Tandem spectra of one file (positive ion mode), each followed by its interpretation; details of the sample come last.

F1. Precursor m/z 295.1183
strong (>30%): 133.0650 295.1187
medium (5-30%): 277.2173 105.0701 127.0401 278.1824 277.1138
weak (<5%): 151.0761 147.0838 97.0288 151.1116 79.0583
Ion formula C15H19O6+; adduct and structure open. tR 40 s.
Fragment ions: 105.0701: C8H9+ | 127.0401: C6H7O3+ | 133.0650: C9H9O+ | 151.0761: C9H11O2+ | 295.1187: C15H19O6+ (precursor)

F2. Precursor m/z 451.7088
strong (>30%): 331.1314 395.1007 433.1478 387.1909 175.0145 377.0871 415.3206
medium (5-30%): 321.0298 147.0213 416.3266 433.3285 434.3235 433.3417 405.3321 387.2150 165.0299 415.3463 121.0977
No confident match or formula. tR 49 s.

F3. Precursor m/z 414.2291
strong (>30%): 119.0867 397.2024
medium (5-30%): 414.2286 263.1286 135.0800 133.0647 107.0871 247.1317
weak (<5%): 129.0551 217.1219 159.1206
Ion formula C24H32NO5+; adduct and structure open. tR 56 s.
Fragment ions: 119.0867: C9H11+ | 129.0551: C6H9O3+ | 133.0647: C9H9O+ | 135.0800: C9H11O+ | 247.1317: C15H19O3+ | 263.1286: C15H19O4+ | 397.2024: C24H29O5+ loss of NH3 | 414.2286: C24H32NO5+ (precursor)

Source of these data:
Source: Homo sapiens
Study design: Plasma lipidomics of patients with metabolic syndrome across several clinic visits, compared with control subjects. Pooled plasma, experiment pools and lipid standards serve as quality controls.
This injection: material: plasma; clinical group: control
Title: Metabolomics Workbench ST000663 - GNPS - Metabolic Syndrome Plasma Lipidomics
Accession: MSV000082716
